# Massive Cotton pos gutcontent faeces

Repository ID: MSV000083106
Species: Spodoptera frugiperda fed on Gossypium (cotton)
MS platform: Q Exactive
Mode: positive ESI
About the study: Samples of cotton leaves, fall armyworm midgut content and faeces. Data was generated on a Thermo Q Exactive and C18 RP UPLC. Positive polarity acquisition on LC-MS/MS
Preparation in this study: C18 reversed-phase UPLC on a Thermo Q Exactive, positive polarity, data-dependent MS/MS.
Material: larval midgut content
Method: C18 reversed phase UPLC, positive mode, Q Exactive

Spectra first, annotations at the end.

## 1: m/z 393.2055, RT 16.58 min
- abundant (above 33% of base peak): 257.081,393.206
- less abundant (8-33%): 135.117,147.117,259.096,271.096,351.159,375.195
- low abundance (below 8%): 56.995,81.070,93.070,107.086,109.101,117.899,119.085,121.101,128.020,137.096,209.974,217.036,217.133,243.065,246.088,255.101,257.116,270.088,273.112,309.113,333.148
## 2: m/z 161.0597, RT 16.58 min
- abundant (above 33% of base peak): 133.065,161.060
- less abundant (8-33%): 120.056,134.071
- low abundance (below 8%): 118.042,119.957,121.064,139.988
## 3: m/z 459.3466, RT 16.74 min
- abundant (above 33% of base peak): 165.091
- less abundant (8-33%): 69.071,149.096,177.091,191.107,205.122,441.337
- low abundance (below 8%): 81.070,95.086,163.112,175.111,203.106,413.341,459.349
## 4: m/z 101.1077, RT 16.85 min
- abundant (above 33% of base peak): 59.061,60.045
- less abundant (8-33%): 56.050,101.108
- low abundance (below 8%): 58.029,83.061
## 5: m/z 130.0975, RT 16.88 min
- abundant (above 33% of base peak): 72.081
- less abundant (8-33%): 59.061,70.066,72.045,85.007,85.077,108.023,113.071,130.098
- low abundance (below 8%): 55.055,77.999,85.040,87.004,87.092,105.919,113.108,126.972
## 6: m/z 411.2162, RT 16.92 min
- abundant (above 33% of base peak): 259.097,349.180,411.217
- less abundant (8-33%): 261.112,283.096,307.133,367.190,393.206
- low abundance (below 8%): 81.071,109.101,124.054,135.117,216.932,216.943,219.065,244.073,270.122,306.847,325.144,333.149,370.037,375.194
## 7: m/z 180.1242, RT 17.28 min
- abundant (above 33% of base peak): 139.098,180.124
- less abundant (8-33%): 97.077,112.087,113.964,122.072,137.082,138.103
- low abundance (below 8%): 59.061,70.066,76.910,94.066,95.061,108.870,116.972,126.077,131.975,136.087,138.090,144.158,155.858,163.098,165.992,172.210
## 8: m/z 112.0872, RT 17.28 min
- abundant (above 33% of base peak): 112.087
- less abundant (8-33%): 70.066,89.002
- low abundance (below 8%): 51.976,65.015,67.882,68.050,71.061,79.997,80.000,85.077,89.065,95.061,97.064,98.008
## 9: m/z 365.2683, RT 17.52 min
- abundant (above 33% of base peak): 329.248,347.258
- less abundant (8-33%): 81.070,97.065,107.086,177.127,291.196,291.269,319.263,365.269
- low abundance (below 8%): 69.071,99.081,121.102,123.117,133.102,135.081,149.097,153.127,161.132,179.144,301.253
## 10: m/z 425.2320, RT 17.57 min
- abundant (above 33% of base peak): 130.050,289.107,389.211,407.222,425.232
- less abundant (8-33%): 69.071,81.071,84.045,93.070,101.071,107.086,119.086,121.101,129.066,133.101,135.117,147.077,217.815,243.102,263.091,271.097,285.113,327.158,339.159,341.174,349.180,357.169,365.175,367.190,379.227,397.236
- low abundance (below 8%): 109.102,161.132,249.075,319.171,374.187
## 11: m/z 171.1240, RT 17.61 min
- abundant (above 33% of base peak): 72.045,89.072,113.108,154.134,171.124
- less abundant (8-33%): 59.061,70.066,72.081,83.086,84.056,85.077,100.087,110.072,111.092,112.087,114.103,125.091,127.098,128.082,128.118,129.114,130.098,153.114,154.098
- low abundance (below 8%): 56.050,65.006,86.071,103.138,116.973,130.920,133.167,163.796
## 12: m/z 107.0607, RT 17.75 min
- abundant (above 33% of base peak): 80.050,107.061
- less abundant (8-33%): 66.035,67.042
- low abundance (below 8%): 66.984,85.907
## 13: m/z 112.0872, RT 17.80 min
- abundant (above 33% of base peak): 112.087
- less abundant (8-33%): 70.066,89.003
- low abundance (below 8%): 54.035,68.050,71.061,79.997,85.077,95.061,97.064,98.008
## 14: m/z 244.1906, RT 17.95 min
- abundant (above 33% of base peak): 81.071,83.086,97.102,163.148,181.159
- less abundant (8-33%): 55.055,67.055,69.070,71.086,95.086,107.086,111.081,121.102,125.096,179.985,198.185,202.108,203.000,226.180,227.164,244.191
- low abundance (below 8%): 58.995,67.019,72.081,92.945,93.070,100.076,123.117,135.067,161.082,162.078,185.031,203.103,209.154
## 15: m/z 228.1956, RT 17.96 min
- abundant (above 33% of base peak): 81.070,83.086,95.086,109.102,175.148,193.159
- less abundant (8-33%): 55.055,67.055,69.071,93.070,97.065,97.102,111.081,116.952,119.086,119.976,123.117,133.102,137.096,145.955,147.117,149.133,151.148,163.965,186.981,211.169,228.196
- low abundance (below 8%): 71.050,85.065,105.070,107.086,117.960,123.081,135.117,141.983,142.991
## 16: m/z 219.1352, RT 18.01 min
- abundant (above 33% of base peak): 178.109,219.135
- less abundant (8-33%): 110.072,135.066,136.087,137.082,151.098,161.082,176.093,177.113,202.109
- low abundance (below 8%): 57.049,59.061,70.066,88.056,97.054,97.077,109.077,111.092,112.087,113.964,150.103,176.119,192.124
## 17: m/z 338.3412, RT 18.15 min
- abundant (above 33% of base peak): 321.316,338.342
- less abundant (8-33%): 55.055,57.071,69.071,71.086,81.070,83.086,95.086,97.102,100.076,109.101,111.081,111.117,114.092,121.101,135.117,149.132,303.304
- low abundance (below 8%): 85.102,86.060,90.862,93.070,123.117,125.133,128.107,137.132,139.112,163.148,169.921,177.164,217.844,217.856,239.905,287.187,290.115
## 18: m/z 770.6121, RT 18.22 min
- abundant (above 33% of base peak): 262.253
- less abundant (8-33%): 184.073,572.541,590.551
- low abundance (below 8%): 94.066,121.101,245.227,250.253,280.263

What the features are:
1 (393.2055): The ion is C25H29O4+. (p = 1.00).
Annotated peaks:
  81.070 C6H9+
  93.070 C7H9+
  107.086 C8H11+
  109.101 C8H13+
  119.085 C9H11+
  121.101 C9H13+
  135.117 C10H15+
  137.096 C9H13O+
  147.117 C11H15+
  243.065 C14H11O4+
  255.101 C16H15O3+
  257.081 C15H13O4+
  259.096 C15H15O4+
  271.096 C16H15O4+
  273.112 C16H17O4+
  309.113 C19H17O4+
  351.159 C22H23O4+
  375.195 C25H27O3+
  393.206 C25H29O4+ (precursor)
2 (161.0597): The ion is C10H9O2+.
Possible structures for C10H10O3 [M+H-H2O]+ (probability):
  4-Methoxycinnamic acid, COc1ccc(C=CC(=O)O)cc1 (0.18)
  none of these (0.82)
Annotated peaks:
  133.065 C9H9O+
  161.060 C10H9O2+ (precursor)
3 (459.3466): The ion is C29H47O4+. Likely class: Prenol lipids. (p = 1.00).
Annotated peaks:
  69.071 C5H9+
  81.070 C6H9+
  95.086 C7H11+
  149.096 C10H13O+
  163.112 C11H15O+
  165.091 C10H13O2+
  175.111 C12H15O+
  177.091 C11H13O2+
  191.107 C12H15O2+
  203.106 C13H15O2+
  205.122 C13H17O2+
  441.337 C29H45O3+
  459.349 C29H47O4+ (precursor)
4 (101.1077): C5H13N2+; most likely C5H12N2 as [M+H]+. No structure assigned.
Annotated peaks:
  56.050 C3H6N+
  59.061 C2H7N2+
  101.108 C5H13N2+ (precursor)
5 (130.0975): The ion is C5H12N3O+. (p = 0.99).
Annotated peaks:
  55.055 C4H7+
  59.061 C2H7N2+
  70.066 C4H8N+
  72.045 C3H6NO+
  72.081 C4H10N+
  85.040 C3H5N2O+
  85.077 C4H9N2+
  87.092 C4H11N2+
  113.071 C5H9N2O+
  130.098 C5H12N3O+ (precursor)
6 (411.2162): Best ion formula, uncertain: C25H31O5+. (p = 0.85).
Annotated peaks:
  81.071 C6H9+
  109.101 C8H13+
  135.117 C10H15+
  219.065 C12H11O4+
  259.097 C15H15O4+
  307.133 C20H19O3+
  325.144 C20H21O4+
  333.149 C22H21O3+
  349.180 C23H25O3+
  367.190 C23H27O4+
  393.206 C25H29O4+
  411.217 C25H31O5+ (precursor)
7 (180.1242): The ion is C8H14N5+. (p = 1.00).
Annotated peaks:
  59.061 C2H7N2+
  70.066 C4H8N+
  94.066 C6H8N+
  95.061 C5H7N2+
  97.077 C5H9N2+
  112.087 C5H10N3+
  122.072 C6H8N3+
  136.087 C7H10N3+
  137.082 C6H9N4+
  138.090 C6H10N4+•
  138.103 C7H12N3+
  139.098 C6H11N4+
  163.098 C8H11N4+
  180.124 C8H14N5+ (precursor)
8 (112.0872): The ion is C5H10N3+. Likely class: Azoles. (p = 1.00).
Annotated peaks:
  68.050 C4H6N+
  70.066 C4H8N+
  71.061 C3H7N2+
  85.077 C4H9N2+
  95.061 C5H7N2+
  112.087 C5H10N3+ (precursor)
9 (365.2683): The ion is C22H37O4+.
Annotated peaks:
  69.071 C5H9+
  81.070 C6H9+
  97.065 C6H9O+
  99.081 C6H11O+
  107.086 C8H11+
  121.102 C9H13+
  123.117 C9H15+
  133.102 C10H13+
  135.081 C9H11O+
  149.097 C10H13O+
  153.127 C10H17O+
  161.132 C12H17+
  177.127 C12H17O+
  179.144 C12H19O+
  291.196 C18H27O3+
  291.269 C20H35O+
  301.253 C21H33O+
  319.263 C21H35O2+
  329.248 C22H33O2+
  347.258 C22H35O3+
  365.269 C22H37O4+ (precursor)
10 (425.2320): The ion is C26H33O5+. (p = 0.94).
Annotated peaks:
  69.071 C5H9+
  81.071 C6H9+
  93.070 C7H9+
  107.086 C8H11+
  109.102 C8H13+
  119.086 C9H11+
  121.101 C9H13+
  133.101 C10H13+
  135.117 C10H15+
  161.132 C12H17+
  243.102 C15H15O3+
  263.091 C14H15O5+
  271.097 C16H15O4+
  285.113 C17H17O4+
  289.107 C16H17O5+
  319.171 C22H23O2+
  339.159 C21H23O4+
  349.180 C23H25O3+
  365.175 C23H25O4+
  367.190 C23H27O4+
  379.227 C25H31O3+
  389.211 C26H29O3+
  407.222 C26H31O4+
  425.232 C26H33O5+ (precursor)
11 (171.1240): The ion is C7H15N4O+. (p = 0.95).
Annotated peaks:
  56.050 C3H6N+
  59.061 C2H7N2+
  70.066 C4H8N+
  72.045 C3H6NO+
  72.081 C4H10N+
  84.056 C3H6N3+
  85.077 C4H9N2+
  86.071 C3H8N3+
  89.072 C3H9N2O+
  100.087 C4H10N3+
  110.072 C5H8N3+
  111.092 C6H11N2+
  112.087 C5H10N3+
  113.108 C6H13N2+
  114.103 C5H12N3+
  127.098 C5H11N4+
  128.082 C5H10N3O+
  128.118 C6H14N3+
  129.114 C5H13N4+
  130.098 C5H12N3O+
  153.114 C7H13N4+
  154.098 C7H12N3O+
  171.124 C7H15N4O+ (precursor)
12 (107.0607): The ion is C6H7N2+. (p = 0.96).
Annotated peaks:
  66.035 C4H4N+
  80.050 C5H6N+
  107.061 C6H7N2+ (precursor)
13 (112.0872): The ion is C5H10N3+. Likely class: Azoles. (p = 1.00).
Annotated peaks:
  54.035 C3H4N+
  68.050 C4H6N+
  70.066 C4H8N+
  71.061 C3H7N2+
  85.077 C4H9N2+
  95.061 C5H7N2+
  112.087 C5H10N3+ (precursor)
14 (244.1906): The ion is C13H26NO3+. (p = 1.00).
Annotated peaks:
  55.055 C4H7+
  67.019 C4H3O+
  67.055 C5H7+
  69.070 C5H9+
  71.086 C5H11+
  72.081 C4H10N+
  81.071 C6H9+
  83.086 C6H11+
  93.070 C7H9+
  95.086 C7H11+
  97.102 C7H13+
  100.076 C5H10NO+
  107.086 C8H11+
  111.081 C7H11O+
  121.102 C9H13+
  123.117 C9H15+
  125.096 C8H13O+
  163.148 C12H19+
  181.159 C12H21O+
  198.185 C12H24NO+
  209.154 C13H21O2+
  226.180 C13H24NO2+
  227.164 C13H23O3+
  244.191 C13H26NO3+ (precursor)
15 (228.1956): The ion is C13H26NO2+. Likely class: Fatty Acyls.
Annotated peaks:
  55.055 C4H7+
  67.055 C5H7+
  69.071 C5H9+
  71.050 C4H7O+
  81.070 C6H9+
  83.086 C6H11+
  85.065 C5H9O+
  93.070 C7H9+
  95.086 C7H11+
  97.065 C6H9O+
  97.102 C7H13+
  105.070 C8H9+
  107.086 C8H11+
  109.102 C8H13+
  111.081 C7H11O+
  119.086 C9H11+
  123.081 C8H11O+
  123.117 C9H15+
  133.102 C10H13+
  135.117 C10H15+
  147.117 C11H15+
  149.133 C11H17+
  151.148 C11H19+
  175.148 C13H19+
  193.159 C13H21O+
  211.169 C13H23O2+
  228.196 C13H26NO2+ (precursor)
16 (219.1352): The ion is C10H15N6+.
Annotated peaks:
  59.061 C2H7N2+
  70.066 C4H8N+
  97.077 C5H9N2+
  109.077 C6H9N2+
  110.072 C5H8N3+
  111.092 C6H11N2+
  112.087 C5H10N3+
  135.066 C6H7N4+
  136.087 C7H10N3+
  137.082 C6H9N4+
  150.103 C8H12N3+
  151.098 C7H11N4+
  161.082 C8H9N4+
  176.093 C8H10N5+
  178.109 C8H12N5+
  192.124 C9H14N5+
  202.109 C10H12N5+
  219.135 C10H15N6+ (precursor)
17 (338.3412): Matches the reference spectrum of FA 22:1 amide: C22H43NO, ion [M+H]+. Double-bond position and branching are not determined. Belongs to fatty acid amide.
Annotated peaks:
  55.055 C4H7+
  57.071 C4H9+
  69.071 C5H9+
  71.086 C5H11+
  81.070 C6H9+
  83.086 C6H11+
  85.102 C6H13+
  86.060 C4H8NO+
  93.070 C7H9+
  95.086 C7H11+
  97.102 C7H13+
  100.076 C5H10NO+
  109.101 C8H13+
  111.081 C7H11O+
  111.117 C8H15+
  114.092 C6H12NO+
  121.101 C9H13+
  123.117 C9H15+
  125.133 C9H17+
  128.107 C7H14NO+
  135.117 C10H15+
  137.132 C10H17+
  139.112 C9H15O+
  149.132 C11H17+
  163.148 C12H19+
  177.164 C13H21+
  321.316 C22H41O+
  338.342 C22H44NO+ (precursor)
18 (770.6121): Lipid HexCer 38:2;O3 (C44H83NO9, [M+H]+); chains and positions are not fixed.
Annotated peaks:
  94.066 C6H8N+
  121.101 C9H13+
  184.073 C9H12O4+•
  245.227 C18H29+
  250.253 C17H32N+
  262.253 C18H32N+
  280.263 C18H34NO+
  572.541 C38H70NO2+
  590.551 C38H72NO3+
